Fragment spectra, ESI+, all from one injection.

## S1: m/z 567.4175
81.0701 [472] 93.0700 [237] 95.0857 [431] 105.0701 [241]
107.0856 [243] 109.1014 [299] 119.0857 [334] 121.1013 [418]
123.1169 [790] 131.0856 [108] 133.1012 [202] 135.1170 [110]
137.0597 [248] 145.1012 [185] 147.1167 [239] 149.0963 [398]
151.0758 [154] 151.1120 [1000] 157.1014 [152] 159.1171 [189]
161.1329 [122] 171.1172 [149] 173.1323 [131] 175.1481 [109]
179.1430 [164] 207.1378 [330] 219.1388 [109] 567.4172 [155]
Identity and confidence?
The ion is C40H55O2+. (p = 0.99). Elutes at 10.9 min.

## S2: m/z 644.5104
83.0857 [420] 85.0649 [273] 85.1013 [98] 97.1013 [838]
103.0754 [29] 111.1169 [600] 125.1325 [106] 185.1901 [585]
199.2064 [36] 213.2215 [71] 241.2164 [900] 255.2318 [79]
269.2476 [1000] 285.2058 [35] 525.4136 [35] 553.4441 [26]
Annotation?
C36H70NO8+; most likely C36H66O8 as [M+NH4]+. No structure assigned. (p = 0.98). Elutes at 10.6 min.

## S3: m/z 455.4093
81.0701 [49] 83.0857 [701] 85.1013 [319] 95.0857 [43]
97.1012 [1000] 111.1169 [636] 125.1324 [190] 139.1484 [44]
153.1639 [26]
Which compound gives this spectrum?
Ion formula probably C28H55O4+. (p = 0.90). Elutes at 11.2 min.

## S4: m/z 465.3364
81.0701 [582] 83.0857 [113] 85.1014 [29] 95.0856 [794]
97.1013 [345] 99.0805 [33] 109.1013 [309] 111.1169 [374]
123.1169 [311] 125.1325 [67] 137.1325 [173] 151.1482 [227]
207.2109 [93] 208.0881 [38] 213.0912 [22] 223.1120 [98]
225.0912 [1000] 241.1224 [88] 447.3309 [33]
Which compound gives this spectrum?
The ion is C31H45O3+. This ion alone may not settle the call. (p = 0.97). Elutes at 10.3 min.

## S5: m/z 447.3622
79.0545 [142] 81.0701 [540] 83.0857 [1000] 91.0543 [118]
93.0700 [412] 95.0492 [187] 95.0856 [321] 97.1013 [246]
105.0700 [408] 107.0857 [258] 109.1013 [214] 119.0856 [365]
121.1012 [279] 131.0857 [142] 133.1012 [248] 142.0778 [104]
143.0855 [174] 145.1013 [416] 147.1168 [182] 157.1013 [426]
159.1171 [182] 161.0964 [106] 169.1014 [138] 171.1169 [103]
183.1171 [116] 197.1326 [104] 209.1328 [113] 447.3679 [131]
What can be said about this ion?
C30H48NaO+ fits the precursor and fragments; [M+Na]+ of C30H48O. Structure not assigned. Elutes at 10.6 min.

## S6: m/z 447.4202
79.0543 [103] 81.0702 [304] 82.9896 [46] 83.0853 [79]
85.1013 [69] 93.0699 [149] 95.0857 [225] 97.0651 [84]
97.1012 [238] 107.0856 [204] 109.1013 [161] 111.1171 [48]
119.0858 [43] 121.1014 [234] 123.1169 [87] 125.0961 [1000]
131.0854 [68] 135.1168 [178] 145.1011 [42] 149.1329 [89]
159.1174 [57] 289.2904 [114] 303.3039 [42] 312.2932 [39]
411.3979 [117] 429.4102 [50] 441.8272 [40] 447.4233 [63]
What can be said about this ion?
The ion is C30H55O2+. (p = 0.98). Elutes at 11.1 min.

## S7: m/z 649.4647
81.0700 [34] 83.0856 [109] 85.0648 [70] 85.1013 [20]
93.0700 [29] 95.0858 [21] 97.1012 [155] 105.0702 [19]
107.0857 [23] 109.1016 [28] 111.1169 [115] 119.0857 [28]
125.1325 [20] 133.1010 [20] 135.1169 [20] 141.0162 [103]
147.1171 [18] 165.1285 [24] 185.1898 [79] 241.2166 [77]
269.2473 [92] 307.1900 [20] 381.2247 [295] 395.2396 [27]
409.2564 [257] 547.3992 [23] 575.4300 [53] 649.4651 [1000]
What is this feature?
C36H66NaO8+; most likely C36H66O8 as [M+Na]+. No structure assigned. This ion alone may not settle the call. (p = 0.91). Elutes at 10.6 min.

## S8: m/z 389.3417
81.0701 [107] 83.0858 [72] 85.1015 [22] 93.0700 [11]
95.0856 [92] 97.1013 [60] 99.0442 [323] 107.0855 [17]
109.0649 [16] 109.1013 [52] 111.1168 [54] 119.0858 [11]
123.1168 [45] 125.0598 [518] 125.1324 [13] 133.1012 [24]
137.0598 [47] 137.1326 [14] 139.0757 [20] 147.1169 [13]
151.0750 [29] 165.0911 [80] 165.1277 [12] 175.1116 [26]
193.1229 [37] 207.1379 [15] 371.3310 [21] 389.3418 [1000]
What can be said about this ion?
The ion is C26H45O2+. (p = 0.92). Elutes at 10.6 min.

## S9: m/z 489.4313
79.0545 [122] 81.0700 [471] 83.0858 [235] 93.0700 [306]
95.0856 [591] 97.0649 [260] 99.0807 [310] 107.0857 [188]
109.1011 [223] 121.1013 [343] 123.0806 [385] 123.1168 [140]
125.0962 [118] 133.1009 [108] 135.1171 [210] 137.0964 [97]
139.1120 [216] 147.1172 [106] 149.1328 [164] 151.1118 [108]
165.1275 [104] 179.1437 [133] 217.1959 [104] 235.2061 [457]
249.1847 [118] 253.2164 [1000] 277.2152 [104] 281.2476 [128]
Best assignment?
Ion formula probably C32H57O3+. (p = 0.59). Elutes at 10.9 min.

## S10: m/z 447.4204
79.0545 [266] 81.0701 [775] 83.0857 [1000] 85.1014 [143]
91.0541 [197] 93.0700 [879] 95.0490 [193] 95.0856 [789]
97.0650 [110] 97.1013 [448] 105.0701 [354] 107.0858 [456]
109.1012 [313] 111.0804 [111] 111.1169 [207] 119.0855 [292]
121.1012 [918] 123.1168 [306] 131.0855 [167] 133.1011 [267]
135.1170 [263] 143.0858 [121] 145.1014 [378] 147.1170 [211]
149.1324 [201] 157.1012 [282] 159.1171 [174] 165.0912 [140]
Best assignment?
Ion formula probably C30H55O2+. (p = 0.77). Elutes at 10.5 min.

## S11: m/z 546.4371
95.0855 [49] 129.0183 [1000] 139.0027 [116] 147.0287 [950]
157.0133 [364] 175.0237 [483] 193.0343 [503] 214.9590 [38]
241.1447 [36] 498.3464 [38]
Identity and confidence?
C30H60NO7+; most likely C30H56O7 as [M+NH4]+. No structure assigned. (p = 0.97). Elutes at 10.4 min.

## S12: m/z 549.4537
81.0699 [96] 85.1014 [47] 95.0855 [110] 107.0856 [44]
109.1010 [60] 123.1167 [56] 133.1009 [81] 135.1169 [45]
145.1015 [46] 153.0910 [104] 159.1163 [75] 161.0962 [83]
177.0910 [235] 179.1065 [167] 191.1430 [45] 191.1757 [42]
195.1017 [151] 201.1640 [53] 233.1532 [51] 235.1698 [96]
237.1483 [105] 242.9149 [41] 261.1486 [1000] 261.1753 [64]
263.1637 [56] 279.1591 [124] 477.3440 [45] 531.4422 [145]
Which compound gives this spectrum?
Ion C34H61O5+; neutral C34H60O5, RDBE 5; structure open. Elutes at 11.1 min.

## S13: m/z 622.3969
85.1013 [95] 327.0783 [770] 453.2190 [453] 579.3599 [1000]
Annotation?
No annotation. Elutes at 10.8 min.

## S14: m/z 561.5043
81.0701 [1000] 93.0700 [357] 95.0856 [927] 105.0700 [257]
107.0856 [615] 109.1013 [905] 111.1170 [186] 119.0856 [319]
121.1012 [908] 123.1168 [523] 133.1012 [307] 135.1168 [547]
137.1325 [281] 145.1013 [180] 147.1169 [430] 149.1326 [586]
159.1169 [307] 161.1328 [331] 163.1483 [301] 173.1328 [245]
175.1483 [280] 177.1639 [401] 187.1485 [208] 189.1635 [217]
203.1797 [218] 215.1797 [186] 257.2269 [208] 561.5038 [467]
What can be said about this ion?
Ion formula probably C40H65O+. (p = 0.54). Elutes at 11.1 min.
Ranked candidates: CC(C)=CCCC(C)=CCCC(C)=CCCC(C)=CC=CC=C(C)CCC=C(C)CCC1=C(C)CCC(O)C1(C)C as [M+H]+: 0.07; CC(=CCO)CCC=C(C)CCC=C(C)CCC=C(C)CCC=C(C)CCC=C(C)CCC=C(C)CCC1OC1(C)C as [M+H-H2O]+: 0.04; none of these: 0.89

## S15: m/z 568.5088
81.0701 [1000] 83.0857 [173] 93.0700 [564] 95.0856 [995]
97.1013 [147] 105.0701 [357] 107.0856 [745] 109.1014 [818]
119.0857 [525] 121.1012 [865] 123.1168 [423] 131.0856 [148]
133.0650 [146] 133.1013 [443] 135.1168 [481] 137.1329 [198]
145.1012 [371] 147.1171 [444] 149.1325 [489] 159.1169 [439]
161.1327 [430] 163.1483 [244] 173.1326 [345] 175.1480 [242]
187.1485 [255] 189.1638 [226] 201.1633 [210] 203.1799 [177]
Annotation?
Ion formula probably C38H66NO2+. (p = 0.81). Elutes at 10.6 min.

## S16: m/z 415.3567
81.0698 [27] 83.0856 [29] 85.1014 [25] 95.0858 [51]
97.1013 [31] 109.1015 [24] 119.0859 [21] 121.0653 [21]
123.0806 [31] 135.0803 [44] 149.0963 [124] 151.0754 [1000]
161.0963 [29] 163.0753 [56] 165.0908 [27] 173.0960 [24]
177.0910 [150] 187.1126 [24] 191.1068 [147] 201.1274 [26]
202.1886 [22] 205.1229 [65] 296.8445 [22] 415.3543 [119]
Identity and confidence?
The ion is C28H47O2+. (p = 0.99). Elutes at 10.7 min.
Ranked candidates for C28H46O2 [M+H]+: CC(C)=CCCC(C)CCCC(C)CCCC1(C)CCc2cc(O)c(C)c(C)c2O1: 0.15; CC(C)=CCCC(C)CCCC(C)CCCC1(C)CCc2c(C)c(O)cc(C)c2O1: 0.07; none of these: 0.78

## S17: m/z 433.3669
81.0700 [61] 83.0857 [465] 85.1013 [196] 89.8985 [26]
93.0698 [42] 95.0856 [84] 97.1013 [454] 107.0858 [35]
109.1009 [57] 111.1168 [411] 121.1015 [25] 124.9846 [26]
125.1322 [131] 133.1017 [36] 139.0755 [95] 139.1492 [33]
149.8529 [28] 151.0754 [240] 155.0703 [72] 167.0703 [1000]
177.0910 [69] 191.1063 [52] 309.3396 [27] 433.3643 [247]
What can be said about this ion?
The ion is C28H49O3+. (p = 1.00). Elutes at 10.7 min.
Ranked candidates for C28H48O3 [M+H]+: Cc1c(C)c2c(c(O)c1O)CCC(C)(CCCC(C)CCCC(C)CCCC(C)C)O2: 0.24; CC1=C(C)C2(O)OC(C)(CCCC(C)CCCC(C)CCCC(C)C)CCC2=CC1=O: 0.12; Cc1cc(O)c(CO)c2c1OC(C)(CCCC(C)CCCC(C)CCCC(C)C)CC2: 0.09; beta-Tocopheryl quinone, CC1=CC(=O)C(C)=C(CCC(C)(O)CCCC(C)CCCC(C)CCCC(C)C)C1=O: 0.04; COc1cc2c(c(C)c1O)OC(C)(CCCC(C)CCCC(C)CCCC(C)C)CC2: 0.03; none of these: 0.48

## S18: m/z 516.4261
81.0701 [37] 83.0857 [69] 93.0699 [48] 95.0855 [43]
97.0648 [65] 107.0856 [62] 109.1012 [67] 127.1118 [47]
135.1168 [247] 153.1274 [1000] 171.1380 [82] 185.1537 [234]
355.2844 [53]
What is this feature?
C29H58NO6+; most likely C29H54O6 as [M+NH4]+. No structure assigned. (p = 0.99). Elutes at 10.4 min.

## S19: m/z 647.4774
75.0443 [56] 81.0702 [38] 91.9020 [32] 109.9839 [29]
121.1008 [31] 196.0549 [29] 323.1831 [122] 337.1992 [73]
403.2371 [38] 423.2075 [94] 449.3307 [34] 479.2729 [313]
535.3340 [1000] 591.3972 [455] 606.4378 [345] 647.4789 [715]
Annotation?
Not annotated. Elutes at 11.1 min.

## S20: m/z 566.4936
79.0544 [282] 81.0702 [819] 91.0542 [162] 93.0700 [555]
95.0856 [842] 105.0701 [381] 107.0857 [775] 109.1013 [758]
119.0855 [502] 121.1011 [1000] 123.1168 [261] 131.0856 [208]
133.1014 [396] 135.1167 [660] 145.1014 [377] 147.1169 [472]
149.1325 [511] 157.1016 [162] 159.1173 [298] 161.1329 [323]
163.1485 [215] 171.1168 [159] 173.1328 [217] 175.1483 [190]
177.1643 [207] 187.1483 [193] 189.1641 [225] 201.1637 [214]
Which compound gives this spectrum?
Ion formula probably C38H64NO2+. (p = 0.58). Elutes at 10.8 min.

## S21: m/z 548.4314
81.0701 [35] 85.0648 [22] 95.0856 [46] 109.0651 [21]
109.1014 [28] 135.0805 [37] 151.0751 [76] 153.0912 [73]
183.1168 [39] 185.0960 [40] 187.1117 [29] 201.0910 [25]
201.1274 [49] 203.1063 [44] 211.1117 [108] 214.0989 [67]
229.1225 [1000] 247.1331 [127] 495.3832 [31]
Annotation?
The ion is C33H58NO5+. (p = 0.97). Elutes at 10.5 min.

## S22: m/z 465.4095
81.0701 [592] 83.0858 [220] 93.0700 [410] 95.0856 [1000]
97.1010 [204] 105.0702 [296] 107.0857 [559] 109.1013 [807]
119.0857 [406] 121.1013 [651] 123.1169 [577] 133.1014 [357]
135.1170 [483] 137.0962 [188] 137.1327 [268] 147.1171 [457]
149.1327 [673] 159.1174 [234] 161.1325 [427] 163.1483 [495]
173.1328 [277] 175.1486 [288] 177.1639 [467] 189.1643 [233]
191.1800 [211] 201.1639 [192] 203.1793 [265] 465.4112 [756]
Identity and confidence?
Ion formula probably C33H53O+. This ion alone may not settle the call. (p = 0.55). Elutes at 10.9 min.

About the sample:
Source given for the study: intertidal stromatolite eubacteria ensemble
Instrument: Q Exactive
Preparation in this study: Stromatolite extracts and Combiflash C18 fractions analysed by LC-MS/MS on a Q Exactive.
Sample: setting: intertidal pool
Data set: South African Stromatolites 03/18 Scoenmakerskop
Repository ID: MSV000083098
